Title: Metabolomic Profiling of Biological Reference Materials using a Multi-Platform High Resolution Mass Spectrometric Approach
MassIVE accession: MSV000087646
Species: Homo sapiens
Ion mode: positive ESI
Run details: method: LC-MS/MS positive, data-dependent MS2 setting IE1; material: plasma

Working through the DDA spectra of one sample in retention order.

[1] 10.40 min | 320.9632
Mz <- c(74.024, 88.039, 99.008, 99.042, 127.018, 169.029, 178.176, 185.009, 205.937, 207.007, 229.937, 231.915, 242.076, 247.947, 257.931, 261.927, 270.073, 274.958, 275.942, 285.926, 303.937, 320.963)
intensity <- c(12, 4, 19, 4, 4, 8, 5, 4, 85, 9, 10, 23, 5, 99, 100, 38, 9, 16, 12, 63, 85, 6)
ion <- c("C2H4NO2+", "C3H6NO2+", "C4H3O3+", NA, NA, NA, NA, NA, "C6H6BrClN+", NA, "C8H6BrClN+", NA, NA, "C8H8BrClNO+", "C9H6BrClNO+", "C8H6BrClNO2+", NA, "C9H9BrClN2O+", "C9H8BrClNO2+", "C10H6BrClNO2+", "C10H8BrClNO3+", "precursor")
ID: C10H11BrClN2O3+; most likely C10H10BrClN2O3 as [M+H]+. No structure assigned.

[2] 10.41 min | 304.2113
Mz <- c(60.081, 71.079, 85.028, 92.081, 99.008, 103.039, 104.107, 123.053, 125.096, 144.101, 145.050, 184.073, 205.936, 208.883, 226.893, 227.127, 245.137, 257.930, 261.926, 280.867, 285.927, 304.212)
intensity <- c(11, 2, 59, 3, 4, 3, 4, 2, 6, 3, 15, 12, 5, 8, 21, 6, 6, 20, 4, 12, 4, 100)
ion <- c("C3H10N+", NA, "C4H5O2+", NA, "C4H3O3+", "C4H7O3+", "C5H14NO+", NA, "C8H13O+", "C7H14NO2+", "C6H9O4+", NA, NA, NA, NA, "C12H19O4+", "C12H21O5+", NA, NA, NA, NA, "precursor")
ID: [M+H]+ of CAR 8:0;O, C15H29NO5 (rule-based lipid annotation).

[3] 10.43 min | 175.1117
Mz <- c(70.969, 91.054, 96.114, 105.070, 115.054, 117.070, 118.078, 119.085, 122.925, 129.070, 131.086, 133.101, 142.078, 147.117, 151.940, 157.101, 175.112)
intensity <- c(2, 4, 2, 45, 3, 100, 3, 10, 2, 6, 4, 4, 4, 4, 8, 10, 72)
ion <- c(NA, "C7H7+", NA, "C8H9+", NA, "C9H9+", NA, "C9H11+", NA, "C10H9+", NA, NA, NA, NA, NA, "C12H13+", "precursor")
ID: Ion formula C12H15O+; adduct and structure open.

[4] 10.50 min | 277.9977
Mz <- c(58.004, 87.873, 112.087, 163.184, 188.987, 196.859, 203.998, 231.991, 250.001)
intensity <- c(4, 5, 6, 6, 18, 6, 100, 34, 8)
ion <- c(NA, NA, NA, NA, "C8H7Cl2O+", NA, "C8H8Cl2NO+", NA, NA)
ID: C10H10Cl2NO4+; most likely C10H9Cl2NO4 as [M+H]+. No structure assigned.
Possible structures for C10H9Cl2NO4 [M+H]+ (probability): O=CNC(Cc1cc(Cl)c(O)c(Cl)c1)C(=O)O (in silico): 0.21; not listed: 0.79

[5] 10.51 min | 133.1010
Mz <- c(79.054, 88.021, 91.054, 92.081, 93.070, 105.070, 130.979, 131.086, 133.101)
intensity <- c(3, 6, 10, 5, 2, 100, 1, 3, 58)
ion <- c(NA, NA, "C7H7+", NA, NA, "C8H9+", NA, NA, "precursor")
ID: Ion formula C10H13+; adduct and structure open.

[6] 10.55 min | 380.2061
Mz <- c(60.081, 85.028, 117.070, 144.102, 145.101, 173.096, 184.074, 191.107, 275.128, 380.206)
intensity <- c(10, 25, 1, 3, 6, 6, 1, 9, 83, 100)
ion <- c("C3H10N+", "C4H5O2+", NA, NA, "C11H13+", "C12H13O+", NA, "C12H15O2+", "C16H19O4+", "precursor")
ID: Ion formula C20H30NO6+; adduct and structure open.

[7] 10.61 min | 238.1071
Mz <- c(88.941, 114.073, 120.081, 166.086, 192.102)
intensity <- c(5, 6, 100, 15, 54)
ion <- c(NA, NA, "C8H10N+", "C9H12NO2+", "C11H14NO2+")
ID: C12H16NO4+; most likely C12H15NO4 as [M+H]+. No structure assigned. Likely class: Carboxylic acids and derivatives.
Possible structures for C12H15NO4 [M+H]+ (probability): N-lactoyl-phenylalanine, CC(O)C(=O)NC(Cc1ccccc1)C(=O)O: 0.27; not listed: 0.73

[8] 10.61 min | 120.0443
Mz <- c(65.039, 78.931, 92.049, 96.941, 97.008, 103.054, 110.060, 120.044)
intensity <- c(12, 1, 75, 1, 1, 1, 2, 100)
ion <- c("C5H5+", NA, "C6H6N+", NA, NA, NA, NA, "precursor")
ID: Ion formula C7H6NO+; adduct and structure open.

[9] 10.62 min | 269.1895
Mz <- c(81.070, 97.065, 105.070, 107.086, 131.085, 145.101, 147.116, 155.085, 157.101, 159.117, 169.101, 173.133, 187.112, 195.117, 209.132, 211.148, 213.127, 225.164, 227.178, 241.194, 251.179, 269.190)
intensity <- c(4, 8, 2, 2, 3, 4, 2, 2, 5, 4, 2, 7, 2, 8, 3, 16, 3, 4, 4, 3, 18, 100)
ion <- c("C6H9+", "C6H9O+", "C8H9+", "C8H11+", "C10H11+", "C11H13+", "C11H15+", "C12H11+", "C12H13+", "C12H15+", "C13H13+", "C13H17+", "C13H15O+", "C15H15+", "C16H17+", "C16H19+", "C15H17O+", "C17H21+", "C17H23+", NA, "C19H23+", "precursor")
ID: Ion formula C19H25O+; adduct and structure open. Likely class: Steroids and steroid derivatives.

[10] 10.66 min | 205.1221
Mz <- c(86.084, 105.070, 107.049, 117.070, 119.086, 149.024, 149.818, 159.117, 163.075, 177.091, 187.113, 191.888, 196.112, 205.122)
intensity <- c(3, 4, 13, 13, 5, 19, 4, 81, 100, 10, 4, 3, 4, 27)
ion <- c(NA, "C8H9+", "C7H7O+", "C9H9+", "C9H11+", NA, NA, "C12H15+", "C10H11O2+", "C11H13O2+", NA, NA, NA, "precursor")
ID: Ion formula C13H17O2+; adduct and structure open. Likely class: Phenylpropanoic acids.

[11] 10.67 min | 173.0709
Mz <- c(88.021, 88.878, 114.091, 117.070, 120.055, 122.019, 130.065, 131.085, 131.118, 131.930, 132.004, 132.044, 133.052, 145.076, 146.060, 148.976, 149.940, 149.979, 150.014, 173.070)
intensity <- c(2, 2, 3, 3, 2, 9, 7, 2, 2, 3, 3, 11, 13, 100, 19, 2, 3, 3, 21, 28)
ion <- c(NA, NA, NA, NA, NA, NA, "C9H8N+", NA, NA, NA, NA, "C8H6NO+", "C8H7NO+•", "C9H9N2+", "C9H8NO+", NA, NA, NA, NA, "precursor")
ID: Ion formula C10H9N2O+; adduct and structure open.

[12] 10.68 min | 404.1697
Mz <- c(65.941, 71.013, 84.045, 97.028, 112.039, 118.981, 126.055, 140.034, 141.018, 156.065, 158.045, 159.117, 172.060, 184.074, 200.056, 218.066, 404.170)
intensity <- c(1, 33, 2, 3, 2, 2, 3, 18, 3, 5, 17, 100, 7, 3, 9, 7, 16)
ion <- c(NA, "C3H3O2+", NA, NA, NA, NA, NA, "C6H6NO3+", NA, "C7H10NO3+", "C6H8NO4+", "C12H15+", "C7H10NO4+", NA, "C8H10NO5+", "C8H12NO6+", "precursor")
ID: Best ion formula, uncertain: C21H26NO7+.

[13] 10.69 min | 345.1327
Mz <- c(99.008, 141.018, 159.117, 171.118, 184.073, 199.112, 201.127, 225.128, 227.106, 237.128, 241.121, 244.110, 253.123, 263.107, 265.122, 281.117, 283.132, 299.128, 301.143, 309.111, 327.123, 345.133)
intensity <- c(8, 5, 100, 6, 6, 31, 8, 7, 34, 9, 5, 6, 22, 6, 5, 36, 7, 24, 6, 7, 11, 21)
ion <- c("C4H3O3+", "C6H5O4+", "C12H15+", "C13H15+", NA, "C14H15O+", "C14H17O+", "C16H17O+", "C15H15O2+", "C17H17O+", NA, NA, "C17H17O2+", "C18H15O2+", "C18H17O2+", "C18H17O3+", "C18H19O3+", "C18H19O4+", "C18H21O4+", "C19H17O4+", "C19H19O5+", "precursor")
ID: Ion formula C19H21O6+; adduct and structure open.

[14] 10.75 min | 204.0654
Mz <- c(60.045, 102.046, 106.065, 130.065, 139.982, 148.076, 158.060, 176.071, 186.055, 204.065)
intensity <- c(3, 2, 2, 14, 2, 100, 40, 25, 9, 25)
ion <- c(NA, NA, NA, "C9H8N+", NA, "C9H10NO+", "C10H8NO+", "C10H10NO2+", "C11H8NO2+", "precursor")
ID: C11H10NO3+; most likely C11H9NO3 as [M+H]+. No structure assigned.
Possible structures for C11H9NO3 [M+H]+ (probability): Indole-3-pyrubate, O=C(O)C(=O)Cc1c[nH]c2ccccc12: 0.18; not listed: 0.82

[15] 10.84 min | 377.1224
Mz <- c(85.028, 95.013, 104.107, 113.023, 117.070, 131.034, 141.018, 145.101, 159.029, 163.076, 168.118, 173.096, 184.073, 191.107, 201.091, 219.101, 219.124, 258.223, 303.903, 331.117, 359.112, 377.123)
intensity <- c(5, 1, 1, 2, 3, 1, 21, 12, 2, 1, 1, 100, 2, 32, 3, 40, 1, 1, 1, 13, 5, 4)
ion <- c("C4H5O2+", NA, NA, NA, NA, NA, "C6H5O4+", "C11H13+", NA, NA, NA, "C12H13O+", NA, "C12H15O2+", NA, "C13H15O3+", NA, NA, NA, "C18H19O6+", "C19H19O7+", "precursor")
ID: Best ion formula, uncertain: C19H21O8+.

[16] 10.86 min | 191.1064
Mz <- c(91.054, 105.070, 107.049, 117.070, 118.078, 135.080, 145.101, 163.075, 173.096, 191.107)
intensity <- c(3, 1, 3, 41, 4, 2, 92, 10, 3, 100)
ion <- c(NA, NA, NA, "C9H9+", NA, NA, "C11H13+", "C10H11O2+", NA, "precursor")
ID: Ion formula C12H15O2+; adduct and structure open. Possibly formed in the source. May be an in-source fragment of 15.

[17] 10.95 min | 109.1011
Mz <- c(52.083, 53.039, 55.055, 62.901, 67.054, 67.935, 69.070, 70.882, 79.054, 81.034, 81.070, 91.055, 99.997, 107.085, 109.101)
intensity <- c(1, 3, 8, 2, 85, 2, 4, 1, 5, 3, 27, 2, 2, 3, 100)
ion <- c(NA, NA, "C4H7+", NA, "C5H7+", NA, "C5H9+", NA, "C6H7+", NA, "C6H9+", NA, NA, NA, "precursor")
ID: Ion formula C8H13+; adduct and structure open.

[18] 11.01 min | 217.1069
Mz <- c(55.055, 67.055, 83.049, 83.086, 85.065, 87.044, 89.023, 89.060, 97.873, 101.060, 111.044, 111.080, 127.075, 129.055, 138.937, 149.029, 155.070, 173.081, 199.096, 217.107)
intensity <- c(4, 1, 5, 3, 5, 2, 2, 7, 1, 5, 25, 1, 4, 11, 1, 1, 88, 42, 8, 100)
ion <- c("C4H7+", NA, "C5H7O+", NA, "C5H9O+", NA, NA, "C4H9O2+", NA, "C5H9O2+", "C6H7O2+", NA, "C7H11O2+", "C6H9O3+", NA, NA, "C8H11O3+", "C8H13O4+", "C10H15O4+", "precursor")
ID: Ion formula C10H17O5+; adduct and structure open.

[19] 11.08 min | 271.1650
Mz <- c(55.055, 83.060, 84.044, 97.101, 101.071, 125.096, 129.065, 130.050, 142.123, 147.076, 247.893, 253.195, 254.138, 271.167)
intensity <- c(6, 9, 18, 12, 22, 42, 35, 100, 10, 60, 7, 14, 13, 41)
ion <- c("C4H7+", "C4H7N2+", "C4H6NO+", "C7H13+", "C4H9N2O+", "C8H13O+", "C5H9N2O2+", "C5H8NO3+", "C8H16NO+", "C5H11N2O3+", NA, NA, "C13H20NO4+", "precursor")
ID: C13H22N2O4, seen as [M+H]+: FA 8:1 amide of glutamine.

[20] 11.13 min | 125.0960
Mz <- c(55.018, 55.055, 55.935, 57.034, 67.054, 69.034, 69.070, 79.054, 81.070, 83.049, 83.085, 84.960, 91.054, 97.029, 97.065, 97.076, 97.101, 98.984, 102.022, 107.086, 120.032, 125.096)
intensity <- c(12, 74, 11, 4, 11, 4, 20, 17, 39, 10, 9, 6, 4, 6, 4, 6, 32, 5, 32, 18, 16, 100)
ion <- c("C3H3O+", "C4H7+", NA, "C3H5O+", "C5H7+", "C4H5O+", "C5H9+", "C6H7+", "C6H9+", "C5H7O+", "C6H11+", NA, "C7H7+", NA, "C6H9O+", NA, "C7H13+", NA, NA, "C8H11+", NA, "precursor")
ID: Ion formula C8H13O+; adduct and structure open. Possibly formed in the source.
